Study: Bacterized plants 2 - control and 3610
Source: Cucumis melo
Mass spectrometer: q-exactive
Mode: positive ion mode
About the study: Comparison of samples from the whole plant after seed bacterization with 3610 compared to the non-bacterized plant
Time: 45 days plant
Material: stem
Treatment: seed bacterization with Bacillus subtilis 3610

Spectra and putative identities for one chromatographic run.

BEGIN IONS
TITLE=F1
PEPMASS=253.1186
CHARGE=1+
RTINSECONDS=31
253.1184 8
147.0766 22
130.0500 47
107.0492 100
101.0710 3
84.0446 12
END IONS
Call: Likely formula C12H16N2O4 ([M+H]+, ion C12H17N2O4+). Likely class: Carboxylic acids and derivatives. Confidence 0.99.
Fragment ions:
- 84.0446 = C4H6NO+
- 107.0492 = C7H7O+
- 130.0500 = C5H8NO3+
- 147.0766 = C5H11N2O3+
- 253.1184 = precursor
Ranked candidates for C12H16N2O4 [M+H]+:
- 42% NC(CCC(=O)NCc1ccc(O)cc1)C(=O)O
- 7% NC(CCC(=O)NCc1ccccc1O)C(=O)O
- 51% something else

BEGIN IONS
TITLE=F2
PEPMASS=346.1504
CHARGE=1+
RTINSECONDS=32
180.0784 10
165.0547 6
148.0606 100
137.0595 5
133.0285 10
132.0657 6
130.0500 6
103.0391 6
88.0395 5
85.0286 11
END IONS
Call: Precursor ion composition C15H24NO8+; no structure assigned.
Fragment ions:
- 85.0286 = C4H5O2+
- 88.0395 = C3H6NO2+
- 103.0391 = C4H7O3+
- 130.0500 = C5H8NO3+
- 132.0657 = C5H10NO3+
- 133.0285 = C8H5O2+
- 137.0595 = C8H9O2+
- 148.0606 = C5H10NO4+
- 165.0547 = C9H9O3+
- 180.0784 = C10H12O3+•

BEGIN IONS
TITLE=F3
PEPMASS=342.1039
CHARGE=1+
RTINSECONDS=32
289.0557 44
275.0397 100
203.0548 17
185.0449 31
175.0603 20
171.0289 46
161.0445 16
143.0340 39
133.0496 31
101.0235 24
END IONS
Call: Likely formula C11H16O11 ([M+NH4]+, ion C11H20NO11+). Confidence 0.98.
Fragment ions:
- 101.0235 = C4H5O3+
- 133.0496 = C5H9O4+
- 143.0340 = C6H7O4+
- 161.0445 = C6H9O5+
- 171.0289 = C7H7O5+
- 175.0603 = C7H11O5+
- 185.0449 = C8H9O5+
- 203.0548 = C8H11O6+
- 275.0397 = C10H11O9+
- 289.0557 = C11H13O9+

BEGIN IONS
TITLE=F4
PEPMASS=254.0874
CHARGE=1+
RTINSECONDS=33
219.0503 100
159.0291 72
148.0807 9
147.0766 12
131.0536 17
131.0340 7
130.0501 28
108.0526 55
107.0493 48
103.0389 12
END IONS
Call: The ion is C8H16NO8+. Confidence 1.00.
Fragment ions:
- 103.0389 = C4H7O3+
- 107.0493 = C7H7O+
- 131.0340 = C5H7O4+
- 159.0291 = C6H7O5+
- 219.0503 = C8H11O7+

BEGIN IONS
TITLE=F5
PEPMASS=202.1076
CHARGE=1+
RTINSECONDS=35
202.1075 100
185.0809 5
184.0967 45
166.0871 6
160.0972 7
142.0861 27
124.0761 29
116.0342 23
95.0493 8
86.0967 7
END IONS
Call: The ion is C9H16NO4+. Confidence 1.00.
Fragment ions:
- 86.0967 = C5H12N+
- 95.0493 = C6H7O+
- 116.0342 = C4H6NO3+
- 124.0761 = C7H10NO+
- 142.0861 = C7H12NO2+
- 160.0972 = C7H14NO3+
- 166.0871 = C9H12NO2+
- 184.0967 = C9H14NO3+
- 185.0809 = C9H13O4+
- 202.1075 = precursor

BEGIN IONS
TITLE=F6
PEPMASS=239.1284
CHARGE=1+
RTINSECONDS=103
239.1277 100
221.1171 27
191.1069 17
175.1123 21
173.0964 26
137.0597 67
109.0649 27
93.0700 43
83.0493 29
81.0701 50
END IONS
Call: Likely formula C13H18O4 ([M+H]+, ion C13H19O4+). Confidence 0.76.
Fragment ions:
- 81.0701 = C6H9+
- 83.0493 = C5H7O+
- 93.0700 = C7H9+
- 109.0649 = C7H9O+
- 137.0597 = C8H9O2+
- 173.0964 = C12H13O+
- 175.1123 = C12H15O+
- 191.1069 = C12H15O2+
- 221.1171 = C13H17O3+
- 239.1277 = precursor

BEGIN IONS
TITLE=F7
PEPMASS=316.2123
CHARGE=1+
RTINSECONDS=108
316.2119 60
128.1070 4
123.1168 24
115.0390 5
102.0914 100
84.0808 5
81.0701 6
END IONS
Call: Likely formula C16H29NO5 ([M+H]+, ion C16H30NO5+). Likely class: Fatty Acyls. Confidence 0.91.
Fragment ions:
- 81.0701 = C6H9+
- 84.0808 = C5H10N+
- 102.0914 = C5H12NO+
- 115.0390 = C5H7O3+
- 123.1168 = C9H15+
- 128.1070 = C7H14NO+
- 316.2119 = precursor
Ranked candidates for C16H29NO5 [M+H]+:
- 11% COC(=O)CCC(=O)OCCN1C(C)(C)CC(O)CC1(C)C
- 3% CC1(C)CC(OC(=O)CCCC(=O)O)CC(C)(C)N1CCO (in silico)
- 3% COC(=O)CCC(=O)OC1CC(C)(C)N(CCO)C(C)(C)C1 (in silico)
- 83% something else

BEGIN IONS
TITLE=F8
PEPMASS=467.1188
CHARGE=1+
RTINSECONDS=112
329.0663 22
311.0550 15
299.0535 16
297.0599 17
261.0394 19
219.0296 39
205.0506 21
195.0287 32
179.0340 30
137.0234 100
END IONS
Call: Likely formula C21H22O12 ([M+H]+, ion C21H23O12+). Confidence 0.99.
Fragment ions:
- 137.0234 = C7H5O3+
- 179.0340 = C9H7O4+
- 195.0287 = C9H7O5+
- 205.0506 = C11H9O4+
- 219.0296 = C11H7O5+
- 261.0394 = C13H9O6+
- 297.0599 = C13H13O8+
- 329.0663 = C17H13O7+

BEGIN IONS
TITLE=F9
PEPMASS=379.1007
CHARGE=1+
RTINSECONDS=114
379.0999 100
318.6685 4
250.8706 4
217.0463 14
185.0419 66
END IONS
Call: Likely formula C16H20O9 ([M+Na]+, ion C16H20NaO9+). Confidence 0.97.
Fragment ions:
- 185.0419 = C6H10NaO5+
- 379.0999 = precursor
Ranked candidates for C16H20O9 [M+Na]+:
- 11% Feruloyl Hexoside, COc1cc(C=CC(=O)OC2OC(CO)C(O)C(O)C2O)ccc1O
- 7% COc1cc(C=CC(=O)O)ccc1OC1OC(CO)C(O)C(O)C1O
- 82% something else

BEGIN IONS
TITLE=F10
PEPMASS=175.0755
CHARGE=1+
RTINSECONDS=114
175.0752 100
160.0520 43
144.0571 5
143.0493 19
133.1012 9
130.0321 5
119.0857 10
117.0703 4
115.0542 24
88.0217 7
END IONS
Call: The ion is C11H11O2+. Confidence 1.00.
Fragment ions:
- 115.0542 = C9H7+
- 117.0703 = C9H9+
- 119.0857 = C9H11+
- 143.0493 = C10H7O+
- 144.0571 = C10H8O+•
- 160.0520 = C10H8O2+•
- 175.0752 = precursor

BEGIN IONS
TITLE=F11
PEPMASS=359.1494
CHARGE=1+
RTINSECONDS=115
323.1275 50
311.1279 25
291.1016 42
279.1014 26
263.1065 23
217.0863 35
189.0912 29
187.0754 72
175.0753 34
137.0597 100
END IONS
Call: Putatively pinoresinol (C20H22O6, [M+H]+): COc1cc(C2OCC3C(c4ccc(O)c(OC)c4)OCC23)ccc1O. Belongs to Lignans, neolignans and related compounds > Furanoid lignans.
Fragment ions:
- 137.0597 = C8H9O2+
- 175.0753 = C11H11O2+
- 187.0754 = C12H11O2+
- 189.0912 = C12H13O2+
- 217.0863 = C13H13O3+
- 263.1065 = C18H15O2+
- 279.1014 = C18H15O3+
- 291.1016 = C19H15O3+
- 311.1279 = C19H19O4+
- 323.1275 = C20H19O4+

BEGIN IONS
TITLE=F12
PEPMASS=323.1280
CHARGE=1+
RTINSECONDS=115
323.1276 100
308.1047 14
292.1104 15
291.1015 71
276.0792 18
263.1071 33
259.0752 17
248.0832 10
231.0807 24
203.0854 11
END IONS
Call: The ion is C20H19O4+. Confidence 1.00.
Fragment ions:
- 203.0854 = C16H11+
- 231.0807 = C17H11O+
- 248.0832 = C17H12O2+•
- 259.0752 = C18H11O2+
- 263.1071 = C18H15O2+
- 276.0792 = C18H12O3+•
- 291.1015 = C19H15O3+
- 292.1104 = C19H16O3+•
- 308.1047 = C19H16O4+•
- 323.1276 = precursor

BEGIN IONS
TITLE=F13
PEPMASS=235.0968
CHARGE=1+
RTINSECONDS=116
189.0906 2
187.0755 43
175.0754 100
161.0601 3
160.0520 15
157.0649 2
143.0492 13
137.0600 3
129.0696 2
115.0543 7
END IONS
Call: The ion is C13H15O4+. Confidence 1.00.
Fragment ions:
- 115.0543 = C9H7+
- 143.0492 = C10H7O+
- 160.0520 = C10H8O2+•
- 175.0754 = C11H11O2+
- 187.0755 = C12H11O2+

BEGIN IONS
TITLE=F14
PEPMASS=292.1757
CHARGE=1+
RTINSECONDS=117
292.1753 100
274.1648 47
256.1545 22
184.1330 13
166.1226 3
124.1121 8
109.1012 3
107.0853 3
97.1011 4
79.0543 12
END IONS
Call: The ion is C13H26NO6+. Confidence 0.99.
Fragment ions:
- 79.0543 = C6H7+
- 97.1011 = C7H13+
- 107.0853 = C8H11+
- 109.1012 = C8H13+
- 124.1121 = C8H14N+
- 166.1226 = C10H16NO+
- 184.1330 = C10H18NO2+
- 256.1545 = C13H22NO4+
- 274.1648 = C13H24NO5+
- 292.1753 = precursor
Ranked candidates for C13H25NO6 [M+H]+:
- 7% O=C(O)CCCCCCCC(=O)NC(CO)(CO)CO (in silico)
- 3% O=C(O)CCCCCCCC(=O)NCC(O)C(O)CO (in silico)
- 90% something else

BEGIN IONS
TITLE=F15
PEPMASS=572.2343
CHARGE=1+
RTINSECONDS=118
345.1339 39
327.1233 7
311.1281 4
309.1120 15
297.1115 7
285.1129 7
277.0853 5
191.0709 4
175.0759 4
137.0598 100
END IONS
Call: Likely formula C26H34O13 ([M+NH4]+, ion C26H38NO13+). Confidence 0.99.
Fragment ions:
- 137.0598 = C8H9O2+
- 175.0759 = C11H11O2+
- 191.0709 = C11H11O3+
- 277.0853 = C18H13O3+
- 285.1129 = C17H17O4+
- 297.1115 = C18H17O4+
- 309.1120 = C19H17O4+
- 311.1281 = C19H19O4+
- 345.1339 = C19H21O6+
Ranked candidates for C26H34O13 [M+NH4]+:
- 6% COc1cc(C2OCC(O)(Cc3ccc(OC4OC(CO)C(O)C(O)C4O)c(OC)c3)C2(O)CO)ccc1O
- 4% COc1cc(CC2(O)COC(c3ccc(OC4OC(CO)C(O)C(O)C4O)c(OC)c3)C2(O)CO)ccc1O
- 90% something else

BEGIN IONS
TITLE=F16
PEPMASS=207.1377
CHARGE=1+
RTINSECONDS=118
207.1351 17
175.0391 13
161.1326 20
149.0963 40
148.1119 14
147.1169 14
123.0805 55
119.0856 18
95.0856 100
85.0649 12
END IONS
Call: The ion is C13H19O2+. Confidence 0.99.
Fragment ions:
- 85.0649 = C5H9O+
- 95.0856 = C7H11+
- 119.0856 = C9H11+
- 123.0805 = C8H11O+
- 147.1169 = C11H15+
- 149.0963 = C10H13O+
- 161.1326 = C12H17+

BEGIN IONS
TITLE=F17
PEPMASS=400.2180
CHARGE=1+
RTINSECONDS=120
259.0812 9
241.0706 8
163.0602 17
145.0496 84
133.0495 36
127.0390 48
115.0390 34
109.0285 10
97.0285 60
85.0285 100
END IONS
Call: Likely formula C16H30O10 ([M+NH4]+, ion C16H34NO10+). Likely class: Fatty Acyls. Confidence 1.00.
Fragment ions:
- 85.0285 = C4H5O2+
- 97.0285 = C5H5O2+
- 109.0285 = C6H5O2+
- 115.0390 = C5H7O3+
- 127.0390 = C6H7O3+
- 133.0495 = C5H9O4+
- 145.0496 = C6H9O4+
- 163.0602 = C6H11O5+
Ranked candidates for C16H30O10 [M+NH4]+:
- 13% CC(C)CCOC1OC(COC2OCC(O)C(O)C2O)C(O)C(O)C1O
- 7% CCCCCOC1OC(COC2OCC(O)C(O)C2O)C(O)C(O)C1O (in silico)
- 80% something else

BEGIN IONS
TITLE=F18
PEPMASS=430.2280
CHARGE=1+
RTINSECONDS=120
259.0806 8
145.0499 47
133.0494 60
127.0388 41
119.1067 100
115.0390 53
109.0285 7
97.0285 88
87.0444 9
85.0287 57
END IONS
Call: Likely formula C17H32O11 ([M+NH4]+, ion C17H36NO11+). Likely class: Fatty Acyls. Confidence 0.99.
Fragment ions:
- 85.0287 = C4H5O2+
- 87.0444 = C4H7O2+
- 97.0285 = C5H5O2+
- 109.0285 = C6H5O2+
- 115.0390 = C5H7O3+
- 119.1067 = C6H15O2+
- 127.0388 = C6H7O3+
- 133.0494 = C5H9O4+
- 145.0499 = C6H9O4+

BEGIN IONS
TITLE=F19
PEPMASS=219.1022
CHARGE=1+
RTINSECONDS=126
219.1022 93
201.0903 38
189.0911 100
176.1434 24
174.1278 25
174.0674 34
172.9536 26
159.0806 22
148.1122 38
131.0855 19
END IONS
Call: The ion is C13H15O3+. Confidence 1.00.
Fragment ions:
- 131.0855 = C10H11+
- 159.0806 = C11H11O+
- 174.0674 = C11H10O2+•
- 189.0911 = C12H13O2+
- 201.0903 = C13H13O2+
- 219.1022 = precursor
Ranked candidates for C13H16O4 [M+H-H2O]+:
- 18% CC(=O)c1ccc2c(c1)C(O)C(C(C)(C)O)O2
- 5% COc1cc(CO)cc2c1OC(C)(CO)C=C2 (in silico)
- 77% something else

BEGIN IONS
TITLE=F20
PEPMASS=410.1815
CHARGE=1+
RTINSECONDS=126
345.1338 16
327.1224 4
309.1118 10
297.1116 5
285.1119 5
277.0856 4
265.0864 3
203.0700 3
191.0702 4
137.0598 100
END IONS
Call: Likely formula C20H24O8 ([M+NH4]+, ion C20H28NO8+). Confidence 0.95.
Fragment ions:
- 137.0598 = C8H9O2+
- 191.0702 = C11H11O3+
- 277.0856 = C18H13O3+
- 285.1119 = C17H17O4+
- 297.1116 = C18H17O4+
- 309.1118 = C19H17O4+
- 327.1224 = C19H19O5+
- 345.1338 = C19H21O6+
Ranked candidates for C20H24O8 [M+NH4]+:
- 9% Massoniresinol, COc1cc(CC2(O)COC(c3ccc(O)c(OC)c3)C2(O)CO)ccc1O
- 6% COc1cc(C2Oc3c(OC)cc(C(O)C(O)CO)cc3C2CO)ccc1O
- 85% something else
